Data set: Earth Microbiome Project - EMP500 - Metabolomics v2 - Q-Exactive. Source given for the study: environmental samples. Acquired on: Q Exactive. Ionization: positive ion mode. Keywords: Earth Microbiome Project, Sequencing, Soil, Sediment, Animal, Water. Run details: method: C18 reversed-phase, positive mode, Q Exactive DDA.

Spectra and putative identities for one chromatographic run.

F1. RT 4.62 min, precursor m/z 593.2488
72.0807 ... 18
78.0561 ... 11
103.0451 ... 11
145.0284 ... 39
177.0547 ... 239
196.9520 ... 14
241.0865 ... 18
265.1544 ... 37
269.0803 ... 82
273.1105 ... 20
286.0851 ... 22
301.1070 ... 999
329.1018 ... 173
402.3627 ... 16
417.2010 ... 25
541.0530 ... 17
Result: Likely formula C32H36N2O9 ([M+H]+, ion C32H37N2O9+).
Possible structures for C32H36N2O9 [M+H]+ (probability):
COc1cc(C=CC(=O)NCCCCNC(=O)C(=Cc2ccc(O)c(OC)c2)c2cc(OC)c(O)c(OC)c2)ccc1O (in silico), p=0.20
something else, p=0.80
Fragment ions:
177.0547: C10H9O3+
269.0803: C16H13O4+
301.1070: C17H17O5+
329.1018: C18H17O6+

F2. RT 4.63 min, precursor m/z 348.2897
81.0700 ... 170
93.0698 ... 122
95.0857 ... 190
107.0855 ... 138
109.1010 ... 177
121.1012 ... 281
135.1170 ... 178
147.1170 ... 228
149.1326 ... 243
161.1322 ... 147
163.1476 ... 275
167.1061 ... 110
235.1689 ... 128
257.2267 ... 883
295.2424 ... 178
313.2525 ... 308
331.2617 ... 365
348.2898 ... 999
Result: The ion is C22H38NO2+.
Fragment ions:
81.0700: C6H9+
93.0698: C7H9+
95.0857: C7H11+
107.0855: C8H11+
109.1010: C8H13+
121.1012: C9H13+
135.1170: C10H15+
147.1170: C11H15+
149.1326: C11H17+
161.1322: C12H17+
163.1476: C12H19+
167.1061: C10H15O2+
235.1689: C15H23O2+
257.2267: C19H29+ (C3H9NO2 lost)
295.2424: C22H31+ (2 H2O + NH3 lost)
313.2525: C22H33O+ (H2O + NH3 lost)
348.2898: C22H38NO2+ precursor

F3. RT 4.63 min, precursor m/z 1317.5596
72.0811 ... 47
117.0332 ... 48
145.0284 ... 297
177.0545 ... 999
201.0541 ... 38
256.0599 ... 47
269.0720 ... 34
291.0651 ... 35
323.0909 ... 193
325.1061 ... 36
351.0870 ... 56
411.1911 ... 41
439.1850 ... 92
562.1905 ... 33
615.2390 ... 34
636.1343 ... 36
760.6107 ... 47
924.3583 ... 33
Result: No annotation.

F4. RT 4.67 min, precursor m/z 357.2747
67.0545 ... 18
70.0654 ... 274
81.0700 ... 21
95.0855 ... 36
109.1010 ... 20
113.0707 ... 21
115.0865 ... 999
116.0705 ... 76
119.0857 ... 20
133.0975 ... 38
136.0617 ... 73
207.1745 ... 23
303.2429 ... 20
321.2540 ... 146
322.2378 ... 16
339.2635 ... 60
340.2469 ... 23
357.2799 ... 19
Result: Likely formula C19H36N2O4 ([M+H]+, ion C19H37N2O4+).
Fragment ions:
70.0654: C4H8N+
115.0865: C5H11N2O+
116.0705: C5H10NO2+
321.2540: C19H33N2O2+ (2 H2O lost)
339.2635: C19H35N2O3+ (H2O lost)

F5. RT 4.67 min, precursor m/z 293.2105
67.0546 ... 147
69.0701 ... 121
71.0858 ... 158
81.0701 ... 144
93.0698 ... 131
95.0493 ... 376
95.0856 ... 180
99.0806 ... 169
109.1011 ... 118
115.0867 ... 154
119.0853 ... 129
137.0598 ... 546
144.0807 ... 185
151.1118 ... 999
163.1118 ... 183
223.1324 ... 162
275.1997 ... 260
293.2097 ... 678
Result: The ion is C18H29O3+.
Fragment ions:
67.0546: C5H7+
69.0701: C5H9+
71.0858: C5H11+
81.0701: C6H9+
93.0698: C7H9+
95.0493: C6H7O+
95.0856: C7H11+
99.0806: C6H11O+
109.1011: C8H13+
119.0853: C9H11+
137.0598: C8H9O2+
151.1118: C10H15O+
163.1118: C11H15O+
223.1324: C13H19O3+ (C5H10 lost)
275.1997: C18H27O2+ (H2O lost)
293.2097: C18H29O3+ precursor

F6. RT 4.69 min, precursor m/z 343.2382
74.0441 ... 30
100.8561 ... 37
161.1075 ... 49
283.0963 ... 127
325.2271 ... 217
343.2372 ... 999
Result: The ion is C21H31N2O2+.
Fragment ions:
161.1075: C10H13N2+
325.2271: C21H29N2O+ (H2O lost)
343.2372: C21H31N2O2+ precursor

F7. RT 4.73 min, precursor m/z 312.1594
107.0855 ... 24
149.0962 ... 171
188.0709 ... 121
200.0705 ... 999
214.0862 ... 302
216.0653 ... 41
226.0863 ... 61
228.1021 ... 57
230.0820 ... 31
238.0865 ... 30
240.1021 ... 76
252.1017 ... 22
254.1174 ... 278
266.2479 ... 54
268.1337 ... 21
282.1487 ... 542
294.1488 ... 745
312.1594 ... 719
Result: Likely formula C19H21NO3 ([M+H]+, ion C19H22NO3+).
Possible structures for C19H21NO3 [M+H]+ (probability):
CC=C(C)C1Oc2c(-c3ccccc3)cnc(O)c2C1(C)CO, p=0.18
CJ-16, CC=C(C)C1Oc2[nH]cc(-c3ccccc3)c(=O)c2C1(C)CO, p=0.04
something else, p=0.78
Fragment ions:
149.0962: C10H13O+
188.0709: C11H10NO2+
200.0705: C12H10NO2+
214.0862: C13H12NO2+ (C6H10O lost)
216.0653: C12H10NO3+ (C7H12 lost)
226.0863: C14H12NO2+ (C5H10O lost)
228.1021: C14H14NO2+ (C5H8O lost)
240.1021: C15H14NO2+ (C4H8O lost)
254.1174: C16H16NO2+ (C3H6O lost)
282.1487: C18H20NO2+ (CH2O lost)
294.1488: C19H20NO2+ (H2O lost)
312.1594: C19H22NO3+ precursor

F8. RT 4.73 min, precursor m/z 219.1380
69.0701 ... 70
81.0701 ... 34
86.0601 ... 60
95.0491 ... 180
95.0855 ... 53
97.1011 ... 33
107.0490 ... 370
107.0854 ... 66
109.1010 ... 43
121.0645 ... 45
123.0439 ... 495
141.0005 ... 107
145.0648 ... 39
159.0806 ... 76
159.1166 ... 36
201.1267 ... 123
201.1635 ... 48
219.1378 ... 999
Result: The ion is C14H19O2+.
Fragment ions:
69.0701: C5H9+
81.0701: C6H9+
95.0491: C6H7O+
95.0855: C7H11+
97.1011: C7H13+
107.0490: C7H7O+
107.0854: C8H11+
109.1010: C8H13+
121.0645: C8H9O+ (C6H10O lost)
123.0439: C7H7O2+ (C7H12 lost)
145.0648: C10H9O+ (C4H10O lost)
159.0806: C11H11O+ (C3H8O lost)
159.1166: C12H15+ (C2H4O2 lost)
201.1267: C14H17O+ (H2O lost)
219.1378: C14H19O2+ precursor

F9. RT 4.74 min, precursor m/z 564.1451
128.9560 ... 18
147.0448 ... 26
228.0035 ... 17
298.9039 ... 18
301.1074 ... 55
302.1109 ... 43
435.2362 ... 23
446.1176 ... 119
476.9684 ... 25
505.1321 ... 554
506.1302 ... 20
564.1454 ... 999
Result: Unknown.

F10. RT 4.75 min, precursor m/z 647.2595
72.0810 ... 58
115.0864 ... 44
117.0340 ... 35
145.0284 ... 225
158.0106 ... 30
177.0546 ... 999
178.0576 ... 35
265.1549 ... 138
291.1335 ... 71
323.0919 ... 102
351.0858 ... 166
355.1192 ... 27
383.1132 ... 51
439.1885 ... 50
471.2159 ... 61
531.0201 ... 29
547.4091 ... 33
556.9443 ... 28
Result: Unassigned.

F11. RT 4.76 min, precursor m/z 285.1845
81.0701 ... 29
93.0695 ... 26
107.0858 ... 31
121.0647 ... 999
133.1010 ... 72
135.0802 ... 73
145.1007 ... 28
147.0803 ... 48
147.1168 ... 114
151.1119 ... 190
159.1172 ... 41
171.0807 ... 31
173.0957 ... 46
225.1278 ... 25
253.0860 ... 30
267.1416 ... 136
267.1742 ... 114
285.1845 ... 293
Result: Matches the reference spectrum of Androsta-1,4-Dien-3,17-Dione. Formula C19H24O2, ion [M+H]+, structure CC12C=CC(=O)C=C1CCC1C2CCC2(C)C(=O)CCC12. Isomers are not excluded.
Fragment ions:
81.0701: C6H9+
93.0695: C7H9+
107.0858: C8H11+
121.0647: C8H9O+
133.1010: C10H13+
135.0802: C9H11O+
145.1007: C11H13+
147.0803: C10H11O+
147.1168: C11H15+
151.1119: C10H15O+
159.1172: C12H15+
171.0807: C12H11O+
173.0957: C12H13O+
267.1742: C19H23O+ (H2O lost)
285.1845: C19H25O2+ precursor

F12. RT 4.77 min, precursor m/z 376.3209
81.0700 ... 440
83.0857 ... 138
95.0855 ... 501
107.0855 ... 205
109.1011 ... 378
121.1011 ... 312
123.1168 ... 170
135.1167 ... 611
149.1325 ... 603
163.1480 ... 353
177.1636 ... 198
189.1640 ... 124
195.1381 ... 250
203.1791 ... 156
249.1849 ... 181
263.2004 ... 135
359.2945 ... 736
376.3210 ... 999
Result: The ion is C24H42NO2+. Class: Steroids and steroid derivatives.
Fragment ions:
81.0700: C6H9+
83.0857: C6H11+
95.0855: C7H11+
107.0855: C8H11+
109.1011: C8H13+
121.1011: C9H13+
123.1168: C9H15+
135.1167: C10H15+
149.1325: C11H17+
163.1480: C12H19+
177.1636: C13H21+
189.1640: C14H21+
195.1381: C12H19O2+
203.1791: C15H23+
249.1849: C16H25O2+
263.2004: C17H27O2+
359.2945: C24H39O2+ (NH3 lost)
376.3210: C24H42NO2+ precursor

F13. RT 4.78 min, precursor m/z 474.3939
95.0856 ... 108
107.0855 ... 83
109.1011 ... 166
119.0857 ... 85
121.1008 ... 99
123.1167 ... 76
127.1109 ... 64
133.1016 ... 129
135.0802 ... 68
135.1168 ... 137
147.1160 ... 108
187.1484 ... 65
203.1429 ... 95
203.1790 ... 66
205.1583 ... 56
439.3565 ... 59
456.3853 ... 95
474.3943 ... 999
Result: The ion is C30H52NO3+.
Fragment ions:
95.0856: C7H11+
107.0855: C8H11+
109.1011: C8H13+
119.0857: C9H11+
121.1008: C9H13+
123.1167: C9H15+
127.1109: C8H15O+
133.1016: C10H13+
135.0802: C9H11O+
135.1168: C10H15+
147.1160: C11H15+
187.1484: C14H19+
203.1429: C14H19O+
203.1790: C15H23+
205.1583: C14H21O+
439.3565: C30H47O2+ (H2O + NH3 lost)
474.3943: C30H52NO3+ precursor

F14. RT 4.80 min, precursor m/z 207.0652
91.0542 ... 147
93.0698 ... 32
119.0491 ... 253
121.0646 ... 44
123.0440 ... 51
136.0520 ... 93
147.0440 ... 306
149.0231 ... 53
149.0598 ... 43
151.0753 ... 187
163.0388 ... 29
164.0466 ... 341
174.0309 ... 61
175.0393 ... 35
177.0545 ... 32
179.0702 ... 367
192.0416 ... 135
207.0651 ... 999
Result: Level 3: related to the [M+H-H2O]+ ion of 3,4-Dimethoxycinnamic acid, COc1ccc(C=CC(=O)O)cc1OC, with +O (+15.9949 Da). (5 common, 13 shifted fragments) Ion formula C11H11O4+. The link is tentative.
Fragment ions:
91.0542: C7H7+
119.0491: C8H7O+ (C3H4O3 lost)
121.0646: C8H9O+ (C3H2O3 lost)
123.0440: C7H7O2+ (C4H4O2 lost)
136.0520: C8H8O2+•
147.0440: C9H7O2+ (C2H4O2 lost)
149.0231: C8H5O3+ (C3H6O lost)
149.0598: C9H9O2+ (C2H2O2 lost)
151.0753: C9H11O2+ (C2O2 lost)
163.0388: C9H7O3+ (C2H4O lost)
164.0466: C9H8O3+•
177.0545: C10H9O3+ (CH2O lost)
179.0702: C10H11O3+ (CO lost)
192.0416: C10H8O4+•
207.0651: C11H11O4+ precursor

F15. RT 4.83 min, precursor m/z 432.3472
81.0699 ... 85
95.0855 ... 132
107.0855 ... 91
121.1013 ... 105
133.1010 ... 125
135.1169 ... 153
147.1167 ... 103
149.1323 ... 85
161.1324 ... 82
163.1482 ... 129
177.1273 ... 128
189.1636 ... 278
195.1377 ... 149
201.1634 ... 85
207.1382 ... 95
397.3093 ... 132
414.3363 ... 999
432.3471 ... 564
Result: Likely formula C27H45NO3 ([M+H]+, ion C27H46NO3+).
Fragment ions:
81.0699: C6H9+
95.0855: C7H11+
107.0855: C8H11+
121.1013: C9H13+
133.1010: C10H13+
135.1169: C10H15+
147.1167: C11H15+
149.1323: C11H17+
161.1324: C12H17+
163.1482: C12H19+
177.1273: C12H17O+
189.1636: C14H21+
195.1377: C12H19O2+
201.1634: C15H21+
207.1382: C13H19O2+
397.3093: C27H41O2+ (H2O + NH3 lost)
414.3363: C27H44NO2+ (H2O lost)
432.3471: C27H46NO3+ precursor

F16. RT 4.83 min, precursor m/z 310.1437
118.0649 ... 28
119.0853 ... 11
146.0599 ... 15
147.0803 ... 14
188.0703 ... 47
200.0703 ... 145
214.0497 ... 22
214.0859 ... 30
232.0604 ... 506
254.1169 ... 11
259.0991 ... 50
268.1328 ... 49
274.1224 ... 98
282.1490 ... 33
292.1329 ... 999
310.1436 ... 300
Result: Likely formula C19H19NO3 ([M+H]+, ion C19H20NO3+).
Fragment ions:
188.0703: C11H10NO2+
200.0703: C12H10NO2+
268.1328: C17H18NO2+ (C2H2O lost)
274.1224: C19H16NO+ (2 H2O lost)
292.1329: C19H18NO2+ (H2O lost)
310.1436: C19H20NO3+ precursor

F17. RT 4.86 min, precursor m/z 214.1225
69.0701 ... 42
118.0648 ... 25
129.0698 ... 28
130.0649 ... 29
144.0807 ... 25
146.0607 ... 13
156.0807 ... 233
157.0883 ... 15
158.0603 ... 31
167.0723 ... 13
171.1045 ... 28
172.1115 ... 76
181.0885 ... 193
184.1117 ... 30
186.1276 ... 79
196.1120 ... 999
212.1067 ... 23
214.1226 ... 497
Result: Likely formula C14H15NO ([M+H]+, ion C14H16NO+).
Possible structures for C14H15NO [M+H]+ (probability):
[6-[(1E)-3-methylbuta-1,3-dienyl]-1H-indol-3-yl]methanol, C=C(C)C=Cc1ccc2c(CO)c[nH]c2c1, p=0.10
something else, p=0.90
Fragment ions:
69.0701: C5H9+
156.0807: C11H10N+ (C3H6O lost)
172.1115: C12H14N+ (C2H2O lost)
181.0885: C13H11N+•
186.1276: C13H16N+ (CO lost)
196.1120: C14H14N+ (H2O lost)
214.1226: C14H16NO+ precursor

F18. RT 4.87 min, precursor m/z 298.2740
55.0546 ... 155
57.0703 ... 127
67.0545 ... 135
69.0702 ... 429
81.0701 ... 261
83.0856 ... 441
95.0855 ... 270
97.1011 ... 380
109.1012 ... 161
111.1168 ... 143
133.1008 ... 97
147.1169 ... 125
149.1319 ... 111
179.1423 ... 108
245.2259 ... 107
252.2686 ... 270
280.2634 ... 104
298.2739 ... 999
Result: Level 3: related to FA 18:2, with +H3N (+17.0265 Da). (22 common, 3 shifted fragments) Ion formula C18H36NO2+. The scaffold is a hypothesis.
Fragment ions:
57.0703: C4H9+
67.0545: C5H7+
69.0702: C5H9+
81.0701: C6H9+
83.0856: C6H11+
95.0855: C7H11+
97.1011: C7H13+
109.1012: C8H13+
111.1168: C8H15+
133.1008: C10H13+
147.1169: C11H15+
149.1319: C11H17+
245.2259: C18H29+ (2 H2O + NH3 lost)
280.2634: C18H34NO+ (H2O lost)
298.2739: C18H36NO2+ precursor

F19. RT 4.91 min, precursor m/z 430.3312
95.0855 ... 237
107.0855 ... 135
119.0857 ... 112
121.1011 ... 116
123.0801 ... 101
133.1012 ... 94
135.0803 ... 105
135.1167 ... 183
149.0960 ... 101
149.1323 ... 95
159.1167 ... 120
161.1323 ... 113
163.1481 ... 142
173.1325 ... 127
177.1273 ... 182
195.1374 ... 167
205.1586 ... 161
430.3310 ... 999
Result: The ion is C27H44NO3+.
Fragment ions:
95.0855: C7H11+
107.0855: C8H11+
119.0857: C9H11+
121.1011: C9H13+
123.0801: C8H11O+
133.1012: C10H13+
135.0803: C9H11O+
135.1167: C10H15+
149.0960: C10H13O+
149.1323: C11H17+
159.1167: C12H15+
161.1323: C12H17+
163.1481: C12H19+
173.1325: C13H17+
177.1273: C12H17O+
195.1374: C12H19O2+
205.1586: C14H21O+
430.3310: C27H44NO3+ precursor

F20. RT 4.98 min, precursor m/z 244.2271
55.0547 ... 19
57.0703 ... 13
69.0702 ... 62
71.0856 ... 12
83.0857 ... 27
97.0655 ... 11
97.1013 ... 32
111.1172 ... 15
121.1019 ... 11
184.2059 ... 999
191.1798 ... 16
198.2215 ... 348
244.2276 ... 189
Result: Likely formula C14H29NO2 ([M+H]+, ion C14H30NO2+).
Fragment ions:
69.0702: C5H9+
184.2059: C12H26N+ (C2H4O2 lost)
198.2215: C13H28N+ (CH2O2 lost)
244.2276: C14H30NO2+ precursor

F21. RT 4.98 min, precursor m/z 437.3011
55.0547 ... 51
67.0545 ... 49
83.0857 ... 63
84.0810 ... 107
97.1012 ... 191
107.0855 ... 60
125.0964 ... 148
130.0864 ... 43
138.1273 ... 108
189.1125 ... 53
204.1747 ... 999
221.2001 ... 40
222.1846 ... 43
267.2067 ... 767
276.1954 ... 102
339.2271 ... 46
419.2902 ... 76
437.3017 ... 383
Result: Likely formula C24H40N2O5 ([M+H]+, ion C24H41N2O5+).
Fragment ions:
55.0547: C4H7+
67.0545: C5H7+
83.0857: C6H11+
84.0810: C5H10N+
97.1012: C7H13+
107.0855: C8H11+
125.0964: C8H13O+
130.0864: C6H12NO2+
138.1273: C9H16N+
189.1125: C9H17O4+
204.1747: C14H22N+
222.1846: C14H24NO+
267.2067: C15H27N2O2+
276.1954: C17H26NO2+
339.2271: C18H31N2O4+ (C6H10O lost)
419.2902: C24H39N2O4+ (H2O lost)
437.3017: C24H41N2O5+ precursor

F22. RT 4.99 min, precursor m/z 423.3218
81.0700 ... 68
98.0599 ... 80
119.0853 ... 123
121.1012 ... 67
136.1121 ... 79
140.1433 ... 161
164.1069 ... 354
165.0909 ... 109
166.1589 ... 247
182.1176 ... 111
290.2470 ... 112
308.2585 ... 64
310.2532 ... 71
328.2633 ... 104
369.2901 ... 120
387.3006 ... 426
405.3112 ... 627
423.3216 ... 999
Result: The ion is C24H43N2O4+.
Fragment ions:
81.0700: C6H9+
98.0599: C5H8NO+
119.0853: C9H11+
121.1012: C9H13+
136.1121: C9H14N+
140.1433: C9H18N+
164.1069: C10H14NO+
165.0909: C10H13O2+
166.1589: C11H20N+
182.1176: C10H16NO2+
290.2470: C19H32NO+
308.2585: C19H34NO2+
310.2532: C22H32N+
328.2633: C22H34NO+ (C2H9NO3 lost)
369.2901: C24H37N2O+ (3 H2O lost)
387.3006: C24H39N2O2+ (2 H2O lost)
405.3112: C24H41N2O3+ (H2O lost)
423.3216: C24H43N2O4+ precursor

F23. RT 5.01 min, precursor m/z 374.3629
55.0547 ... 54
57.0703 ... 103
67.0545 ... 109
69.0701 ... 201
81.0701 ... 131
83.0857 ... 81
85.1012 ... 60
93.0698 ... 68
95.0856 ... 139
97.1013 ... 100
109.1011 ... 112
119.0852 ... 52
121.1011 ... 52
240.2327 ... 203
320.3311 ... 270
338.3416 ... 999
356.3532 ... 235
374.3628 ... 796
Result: Likely formula C22H47NO3 ([M+H]+, ion C22H48NO3+).
Fragment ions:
55.0547: C4H7+
57.0703: C4H9+
67.0545: C5H7+
69.0701: C5H9+
81.0701: C6H9+
83.0857: C6H11+
85.1012: C6H13+
93.0698: C7H9+
95.0856: C7H11+
97.1013: C7H13+
109.1011: C8H13+
119.0852: C9H11+
121.1011: C9H13+
320.3311: C22H42N+ (3 H2O lost)
338.3416: C22H44NO+ (2 H2O lost)
356.3532: C22H46NO2+ (H2O lost)
374.3628: C22H48NO3+ precursor

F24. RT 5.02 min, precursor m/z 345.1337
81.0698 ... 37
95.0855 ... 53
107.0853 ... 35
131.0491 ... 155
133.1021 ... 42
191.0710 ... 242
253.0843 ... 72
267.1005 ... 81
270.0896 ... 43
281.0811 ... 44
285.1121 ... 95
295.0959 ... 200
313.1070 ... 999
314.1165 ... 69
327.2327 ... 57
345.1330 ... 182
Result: The ion is C19H21O6+.
Fragment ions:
95.0855: C7H11+
131.0491: C9H7O+
133.1021: C10H13+
191.0710: C11H11O3+
281.0811: C17H13O4+ (C2H8O2 lost)
285.1121: C17H17O4+ (C2H4O2 lost)
295.0959: C18H15O4+ (CH6O2 lost)
313.1070: C18H17O5+ (CH4O lost)
345.1330: C19H21O6+ precursor

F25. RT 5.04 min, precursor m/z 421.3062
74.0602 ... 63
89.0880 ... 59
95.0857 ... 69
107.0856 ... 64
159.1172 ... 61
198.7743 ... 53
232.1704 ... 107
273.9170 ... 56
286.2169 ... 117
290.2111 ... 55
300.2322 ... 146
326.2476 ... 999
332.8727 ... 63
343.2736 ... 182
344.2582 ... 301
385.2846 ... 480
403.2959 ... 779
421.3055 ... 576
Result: Likely formula C24H40N2O4 ([M+H]+, ion C24H41N2O4+). Class: Steroids and steroid derivatives.
Fragment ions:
74.0602: C3H8NO+
95.0857: C7H11+
107.0856: C8H11+
159.1172: C12H15+
232.1704: C15H22NO+
286.2169: C19H28NO+
290.2111: C18H28NO2+
300.2322: C20H30NO+
326.2476: C22H32NO+ (C2H9NO3 lost)
343.2736: C22H35N2O+ (C2H6O3 lost)
344.2582: C22H34NO2+ (C2H7NO2 lost)
385.2846: C24H37N2O2+ (2 H2O lost)
403.2959: C24H39N2O3+ (H2O lost)
421.3055: C24H41N2O4+ precursor

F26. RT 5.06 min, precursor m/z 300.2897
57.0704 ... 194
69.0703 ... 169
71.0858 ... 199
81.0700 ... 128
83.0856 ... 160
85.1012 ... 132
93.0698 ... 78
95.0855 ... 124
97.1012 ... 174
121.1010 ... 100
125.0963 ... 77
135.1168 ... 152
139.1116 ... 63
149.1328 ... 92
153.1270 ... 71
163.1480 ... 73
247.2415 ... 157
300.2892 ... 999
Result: The ion is C18H38NO2+.
Fragment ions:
57.0704: C4H9+
69.0703: C5H9+
71.0858: C5H11+
81.0700: C6H9+
83.0856: C6H11+
85.1012: C6H13+
93.0698: C7H9+
95.0855: C7H11+
97.1012: C7H13+
121.1010: C9H13+
125.0963: C8H13O+
135.1168: C10H15+
139.1116: C9H15O+
149.1328: C11H17+
153.1270: C10H17O+
163.1480: C12H19+
247.2415: C18H31+ (2 H2O + NH3 lost)
300.2892: C18H38NO2+ precursor

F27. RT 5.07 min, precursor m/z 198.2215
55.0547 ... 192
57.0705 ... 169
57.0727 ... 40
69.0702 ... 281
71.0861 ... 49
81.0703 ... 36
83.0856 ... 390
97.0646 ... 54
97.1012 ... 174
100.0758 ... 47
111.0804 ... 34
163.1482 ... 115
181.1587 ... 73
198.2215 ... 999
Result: The ion is C13H28N+.
Fragment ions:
55.0547: C4H7+
57.0705: C4H9+
69.0702: C5H9+
71.0861: C5H11+
81.0703: C6H9+
83.0856: C6H11+
97.1012: C7H13+
198.2215: C13H28N+ precursor

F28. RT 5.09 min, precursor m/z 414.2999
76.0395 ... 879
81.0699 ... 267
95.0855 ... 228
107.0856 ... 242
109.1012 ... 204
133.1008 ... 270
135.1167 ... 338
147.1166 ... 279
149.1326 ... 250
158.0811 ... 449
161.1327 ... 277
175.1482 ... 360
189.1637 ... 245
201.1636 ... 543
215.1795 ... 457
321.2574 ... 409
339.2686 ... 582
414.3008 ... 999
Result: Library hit: Glycoursodeoxycholic acid; C26H43NO5; [M+H-2H2O]+; CC(CCC(=O)NCC(=O)O)C1CCC2C3C(O)CC4CC(O)CCC4(C)C3CCC12C.
Fragment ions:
76.0395: C2H6NO2+
81.0699: C6H9+
95.0855: C7H11+
107.0856: C8H11+
109.1012: C8H13+
133.1008: C10H13+
135.1167: C10H15+
147.1166: C11H15+
149.1326: C11H17+
158.0811: C7H12NO3+ from *C(C)CCC(=O)NCC(=O)O
161.1327: C12H17+
175.1482: C13H19+
189.1637: C14H21+
201.1636: C15H21+
215.1795: C16H23+
321.2574: C24H33+ (C2H7NO3 lost)
339.2686: C24H35O+ (C2H5NO2 lost)
414.3008: C26H40NO3+ precursor

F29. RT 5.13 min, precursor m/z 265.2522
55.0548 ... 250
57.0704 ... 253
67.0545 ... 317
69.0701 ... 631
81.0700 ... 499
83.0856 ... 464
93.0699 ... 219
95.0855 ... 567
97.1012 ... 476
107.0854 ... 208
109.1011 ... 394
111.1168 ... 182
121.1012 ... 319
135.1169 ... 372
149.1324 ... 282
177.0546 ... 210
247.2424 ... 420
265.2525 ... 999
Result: [M+H-H2O]+ of FA 18:1, C18H34O2; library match, given at the level the spectrum supports.
Fragment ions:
55.0548: C4H7+
57.0704: C4H9+
67.0545: C5H7+
69.0701: C5H9+
81.0700: C6H9+
83.0856: C6H11+
93.0699: C7H9+
95.0855: C7H11+
97.1012: C7H13+
107.0854: C8H11+
109.1011: C8H13+
111.1168: C8H15+
121.1012: C9H13+
135.1169: C10H15+
149.1324: C11H17+
247.2424: C18H31+ (H2O lost)
265.2525: C18H33O+ precursor
